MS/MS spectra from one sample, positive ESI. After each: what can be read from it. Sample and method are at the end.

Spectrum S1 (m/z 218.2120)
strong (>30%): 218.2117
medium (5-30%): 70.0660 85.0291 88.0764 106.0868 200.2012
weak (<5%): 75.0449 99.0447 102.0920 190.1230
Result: Ion C12H28NO2+, likely [M+H]+ of C12H27NO2; structure open. Estimated probability 0.95. It comes off at 1.8 min.
Fragment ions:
70.0660 = C4H8N+ (C8H20O2 lost)
75.0449 = C3H7O2+ (C9H21N lost)
88.0764 = C4H10NO+ (C8H18O lost)
102.0920 = C5H12NO+ (C7H16O lost)
106.0868 = C4H12NO2+ (C8H16 lost)
200.2012 = C12H26NO+ (H2O lost)
218.2117 = C12H28NO2+ (precursor)
Chance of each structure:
2-[2-hydroxyethyl(octyl)amino]ethanol, CCCCCCCCN(CCO)CCO as [M+H]+, p=39%
Dodecanoic acid, CCCCCCCCCCCC(=O)O as [M+NH4]+, p=27%
other, p=34%

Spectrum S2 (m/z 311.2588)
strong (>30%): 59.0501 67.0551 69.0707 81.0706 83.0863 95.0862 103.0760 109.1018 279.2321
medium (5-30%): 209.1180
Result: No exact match. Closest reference: FA 18:2 ([M+H]+ 281.2475), shifted by +30.0106 (+CH2O). That gives C19H34O3 ([M+H]+). Treat the relationship as a lead only. It comes off at 2.6 min.
Fragment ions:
59.0501 = C3H7O+
67.0551 = C5H7+
69.0707 = C5H9+
81.0706 = C6H9+
83.0863 = C6H11+
95.0862 = C7H11+
103.0760 = C5H11O2+
109.1018 = C8H13+

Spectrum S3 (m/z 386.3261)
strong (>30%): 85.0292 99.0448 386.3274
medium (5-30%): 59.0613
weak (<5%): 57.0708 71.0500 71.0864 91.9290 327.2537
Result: Composition C22H44NO4+; not identified further. Estimated probability 0.99. It comes off at 3.2 min.
Fragment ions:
85.0292 = C4H5O2+
99.0448 = C5H7O2+
386.3274 = C22H44NO4+ (precursor)

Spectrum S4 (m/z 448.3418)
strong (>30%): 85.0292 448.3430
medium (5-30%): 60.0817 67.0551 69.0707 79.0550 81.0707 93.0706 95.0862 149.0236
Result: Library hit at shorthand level: CAR 20:4 | C27H45NO4 | [M+H]+. It comes off at 3.2 min.
Fragment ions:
60.0817 = C3H10N+
67.0551 = C5H7+
69.0707 = C5H9+
79.0550 = C6H7+
81.0707 = C6H9+
85.0292 = C4H5O2+
93.0706 = C7H9+
95.0862 = C7H11+
448.3430 = C27H46NO4+ (precursor)

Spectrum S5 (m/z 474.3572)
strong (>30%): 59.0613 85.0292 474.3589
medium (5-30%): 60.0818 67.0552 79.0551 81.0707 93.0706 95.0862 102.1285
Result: Composition C29H48NO4+; not identified further. Estimated probability 0.98. It comes off at 3.3 min.
Fragment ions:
60.0818 = C3H10N+
67.0552 = C5H7+
79.0551 = C6H7+
81.0707 = C6H9+
85.0292 = C4H5O2+
93.0706 = C7H9+
95.0862 = C7H11+
102.1285 = C6H16N+
474.3589 = C29H48NO4+ (precursor)

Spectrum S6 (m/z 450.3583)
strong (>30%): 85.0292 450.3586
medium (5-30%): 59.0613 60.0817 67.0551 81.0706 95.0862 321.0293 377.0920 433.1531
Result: Fragments are those of a acylcarnitine. Mass fits CAR 20:3, C27H47NO4, as [M+H]+. The chain is known only by its carbons and double bonds. It comes off at 3.5 min.
Fragment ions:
60.0817 = C3H10N+
67.0551 = C5H7+
81.0706 = C6H9+
85.0292 = C4H5O2+
95.0862 = C7H11+
450.3586 = C27H48NO4+ (precursor)

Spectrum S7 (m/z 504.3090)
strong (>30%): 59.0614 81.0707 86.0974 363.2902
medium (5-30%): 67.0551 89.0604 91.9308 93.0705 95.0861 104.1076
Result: Composition C25H47NO7P+; not identified further. Likely class: Glycerophospholipids. Estimated probability 1.00. It comes off at 3.6 min.
Fragment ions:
67.0551 = C5H7+
81.0707 = C6H9+
86.0974 = C5H12N+
93.0705 = C7H9+
95.0861 = C7H11+
104.1076 = C5H14NO+
363.2902 = C23H39O3+ (C2H8NO4P lost)

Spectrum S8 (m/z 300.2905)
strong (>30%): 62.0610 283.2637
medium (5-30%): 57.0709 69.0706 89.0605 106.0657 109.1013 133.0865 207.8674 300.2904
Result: [M+H]+ of NAE 16:0, C18H37NO2 (rule-based lipid annotation). Branching and the place of the chain on the backbone are not determined. It comes off at 4.4 min.
Fragment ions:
57.0709 = C4H9+
62.0610 = C2H8NO+
69.0706 = C5H9+
109.1013 = C8H13+ (C10H25NO2 lost)
283.2637 = C18H35O2+ (NH3 lost)
300.2904 = C18H38NO2+ (precursor)

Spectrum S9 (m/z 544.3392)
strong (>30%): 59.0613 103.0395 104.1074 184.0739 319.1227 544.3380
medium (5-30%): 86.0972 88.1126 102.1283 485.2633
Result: Lipid LPC 18:1 (C26H52NO7P, [M+Na]+); chains and positions are not fixed. Another ion of the same compound would help confirm this. Estimated probability 0.91. It comes off at 4.6 min.
Fragment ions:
86.0972 = C5H12N+
88.1126 = C5H14N+
102.1283 = C6H16N+
103.0395 = C4H7O3+
104.1074 = C5H14NO+
485.2633 = C23H43NaO7P+ (C3H9N lost)
544.3380 = C26H52NNaO7P+ (precursor)

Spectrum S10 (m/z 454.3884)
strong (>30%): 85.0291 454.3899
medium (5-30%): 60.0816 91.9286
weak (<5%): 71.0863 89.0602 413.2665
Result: [M+H]+ of CAR 20:1, C27H51NO4 (rule-based lipid annotation). Double-bond position and branching are not determined. It comes off at 5.0 min.
Fragment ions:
60.0816 = C3H10N+
85.0291 = C4H5O2+
454.3899 = C27H52NO4+ (precursor)

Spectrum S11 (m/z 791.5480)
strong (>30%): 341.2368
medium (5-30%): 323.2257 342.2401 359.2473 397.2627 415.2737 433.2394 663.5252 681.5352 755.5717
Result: Not annotated. It comes off at 6.6 min.

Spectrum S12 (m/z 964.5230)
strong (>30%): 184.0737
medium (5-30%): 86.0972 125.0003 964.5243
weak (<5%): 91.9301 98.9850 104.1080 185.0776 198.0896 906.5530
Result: No confident match or formula. It comes off at 9.5 min.

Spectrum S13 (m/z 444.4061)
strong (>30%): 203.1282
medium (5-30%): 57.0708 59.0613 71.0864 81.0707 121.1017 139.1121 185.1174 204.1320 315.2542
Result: Ion C26H54NO4+, likely [M+NH4]+ of C26H50O4; structure open. Likely class: Fatty Acyls. Estimated probability 0.92. It comes off at 9.8 min.
Fragment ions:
57.0708 = C4H9+
71.0864 = C5H11+
81.0707 = C6H9+
121.1017 = C9H13+
139.1121 = C9H15O+
185.1174 = C10H17O3+
203.1282 = C10H19O4+
315.2542 = C18H35O4+ (C8H19N lost)
Chance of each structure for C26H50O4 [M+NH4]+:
bis (2ethylhexyl) sebacate, CCCCC(CC)COC(=O)CCCCCCCCC(=O)OCC(CC)CCCC, p=22%
Dioctyl sebacate, CCCCCCCCOC(=O)CCCCCCCCC(=O)OCCCCCCCC, p=8%
other, p=70%

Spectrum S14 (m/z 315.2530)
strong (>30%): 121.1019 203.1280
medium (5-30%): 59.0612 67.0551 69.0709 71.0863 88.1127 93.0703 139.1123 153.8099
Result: Ion C18H35O4+, likely [M+H]+ of C18H34O4; structure open. Likely class: Fatty Acyls. Estimated probability 0.94. It comes off at 9.9 min.
Fragment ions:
67.0551 = C5H7+
69.0709 = C5H9+
71.0863 = C5H11+
93.0703 = C7H9+
121.1019 = C9H13+ (C9H22O4 lost)
139.1123 = C9H15O+ (C9H20O3 lost)
203.1280 = C10H19O4+ (C8H16 lost)
Chance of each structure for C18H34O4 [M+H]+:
10-(2-ethylhexoxy)-10-oxodecanoic acid, CCCCC(CC)COC(=O)CCCCCCCCC(=O)O, p=13%
Dibutyl sebacate, CCCCOC(=O)CCCCCCCCC(=O)OCCCC, p=10%
10-octoxy-10-oxodecanoic acid, CCCCCCCCOC(=O)CCCCCCCCC(=O)O, p=5%
other, p=72%

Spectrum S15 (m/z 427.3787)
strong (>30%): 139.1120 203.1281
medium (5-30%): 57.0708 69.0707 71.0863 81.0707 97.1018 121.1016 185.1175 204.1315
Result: Ion C26H51O4+, likely [M+H]+ of C26H50O4; structure open. Estimated probability 0.99. It comes off at 9.9 min.
Fragment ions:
57.0708 = C4H9+
69.0707 = C5H9+
71.0863 = C5H11+
81.0707 = C6H9+
97.1018 = C7H13+
121.1016 = C9H13+
139.1120 = C9H15O+
185.1175 = C10H17O3+
203.1281 = C10H19O4+
Chance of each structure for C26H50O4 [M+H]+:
bis (2ethylhexyl) sebacate, CCCCC(CC)COC(=O)CCCCCCCCC(=O)OCC(CC)CCCC, p=11%
Dioctyl sebacate, CCCCCCCCOC(=O)CCCCCCCCC(=O)OCCCCCCCC, p=8%
other, p=81%

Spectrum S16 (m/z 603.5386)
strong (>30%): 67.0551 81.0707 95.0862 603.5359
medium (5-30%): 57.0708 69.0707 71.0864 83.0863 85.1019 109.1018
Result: Ion C39H71O4+, likely [M+H-H2O]+ of C39H72O5; structure open. Likely class: Glycerolipids. Estimated probability 0.90. It comes off at 12.2 min.
Fragment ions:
57.0708 = C4H9+
67.0551 = C5H7+
69.0707 = C5H9+
71.0864 = C5H11+
81.0707 = C6H9+
83.0863 = C6H11+
85.1019 = C6H13+
95.0862 = C7H11+
109.1018 = C8H13+
603.5359 = C39H71O4+ (precursor)

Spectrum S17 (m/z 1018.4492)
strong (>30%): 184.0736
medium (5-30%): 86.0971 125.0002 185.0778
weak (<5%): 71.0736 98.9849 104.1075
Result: Unknown. It comes off at 12.4 min.

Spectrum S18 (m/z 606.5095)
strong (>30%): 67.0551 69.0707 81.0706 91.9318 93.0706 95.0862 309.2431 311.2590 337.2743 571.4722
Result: Composition C37H68NO5+; not identified further. Estimated probability 1.00. It comes off at 12.6 min.
Fragment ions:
67.0551 = C5H7+
69.0707 = C5H9+
81.0706 = C6H9+
93.0706 = C7H9+
95.0862 = C7H11+
309.2431 = C19H33O3+
311.2590 = C19H35O3+
337.2743 = C21H37O3+
571.4722 = C37H63O4+ (H2O + NH3 lost)

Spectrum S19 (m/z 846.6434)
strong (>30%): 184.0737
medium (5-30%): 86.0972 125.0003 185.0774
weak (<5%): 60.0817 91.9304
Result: Ion C50H89NO7P+, likely [M+H]+ of C50H88NO7P; structure open. Likely class: Glycerophospholipids. Estimated probability 0.98. It comes off at 12.9 min.
Fragment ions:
60.0817 = C3H10N+
86.0972 = C5H12N+
125.0003 = C2H6O4P+

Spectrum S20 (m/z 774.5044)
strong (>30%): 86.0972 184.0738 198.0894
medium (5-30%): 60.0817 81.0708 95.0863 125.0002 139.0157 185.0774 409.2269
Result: phosphatidylcholine; PC 36:8; C44H72NO8P; [M+H]+. It comes off at 12.9 min.
Fragment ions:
60.0817 = C3H10N+
81.0708 = C6H9+
86.0972 = C5H12N+
95.0863 = C7H11+
125.0002 = C2H6O4P+
139.0157 = C3H8O4P+
198.0894 = C6H17NO4P+

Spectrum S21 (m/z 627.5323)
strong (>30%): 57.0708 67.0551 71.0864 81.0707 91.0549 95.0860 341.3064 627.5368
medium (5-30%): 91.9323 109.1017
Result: Composition C39H72NaO4+; not identified further. Another ion of the same compound would help confirm this. Estimated probability 0.98. It comes off at 13.1 min.
Fragment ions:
57.0708 = C4H9+
67.0551 = C5H7+
71.0864 = C5H11+
81.0707 = C6H9+
91.0549 = C7H7+
95.0860 = C7H11+
109.1017 = C8H13+
341.3064 = C21H41O3+
627.5368 = C39H72NaO4+ (precursor)

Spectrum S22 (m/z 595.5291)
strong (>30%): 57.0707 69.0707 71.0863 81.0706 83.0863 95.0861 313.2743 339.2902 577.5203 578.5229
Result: Ion C37H71O5+, likely [M+H]+ of C37H70O5; structure open. Estimated probability 0.97. It comes off at 14.0 min.
Fragment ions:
57.0707 = C4H9+
69.0707 = C5H9+
71.0863 = C5H11+
81.0706 = C6H9+
83.0863 = C6H11+
95.0861 = C7H11+
313.2743 = C19H37O3+
339.2902 = C21H39O3+
577.5203 = C37H69O4+ (H2O lost)

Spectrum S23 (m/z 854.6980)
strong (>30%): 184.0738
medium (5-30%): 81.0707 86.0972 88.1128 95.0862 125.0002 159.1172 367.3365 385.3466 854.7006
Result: [M+H]+ of PC O-42:3, C50H96NO7P (rule-based lipid annotation). It comes off at 14.5 min.
Fragment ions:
81.0707 = C6H9+
86.0972 = C5H12N+
88.1128 = C5H14N+
95.0862 = C7H11+
125.0002 = C2H6O4P+
159.1172 = C12H15+
367.3365 = C27H43+
385.3466 = C27H45O+
854.7006 = C50H97NO7P+ (precursor)

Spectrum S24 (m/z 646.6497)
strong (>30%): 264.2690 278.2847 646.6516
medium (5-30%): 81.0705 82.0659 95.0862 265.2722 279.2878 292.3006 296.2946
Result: [M+H-H2O]+ of Cer 43:1;O2, C43H85NO3 (rule-based lipid annotation). Only the total of carbons and double bonds is known. It comes off at 15.2 min.
Fragment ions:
81.0705 = C6H9+
82.0659 = C5H8N+
95.0862 = C7H11+
264.2690 = C18H34N+
278.2847 = C19H36N+
292.3006 = C20H38N+
296.2946 = C19H38NO+
646.6516 = C43H84NO2+ (precursor)

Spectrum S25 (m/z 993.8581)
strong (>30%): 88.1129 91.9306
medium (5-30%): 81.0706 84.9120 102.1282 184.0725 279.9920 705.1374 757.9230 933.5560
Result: Composition C63H113N2O6+; not identified further. Another ion of the same compound would help confirm this. Estimated probability 0.96. It comes off at 16.6 min.
Fragment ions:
81.0706 = C6H9+
88.1129 = C5H14N+
102.1282 = C6H16N+

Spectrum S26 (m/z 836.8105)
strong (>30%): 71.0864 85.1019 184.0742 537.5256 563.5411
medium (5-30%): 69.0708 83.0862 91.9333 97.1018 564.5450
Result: [M+NH4]+ of C53H102O5. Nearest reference: TG O-50:1; the fit is partial. Only the total of carbons and double bonds is known. It comes off at 17.3 min.
Fragment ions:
71.0864 = C5H11+
83.0862 = C6H11+
85.1019 = C6H13+
97.1018 = C7H13+
537.5256 = C35H69O3+
563.5411 = C37H71O3+

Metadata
Source: Homo sapiens
MS platform: Q-Exactive
Preparation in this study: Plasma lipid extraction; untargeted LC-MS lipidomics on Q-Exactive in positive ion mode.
Material: plasma
Clinical group: normal control
Method: positive mode LC-MS, Q-Exactive
Project: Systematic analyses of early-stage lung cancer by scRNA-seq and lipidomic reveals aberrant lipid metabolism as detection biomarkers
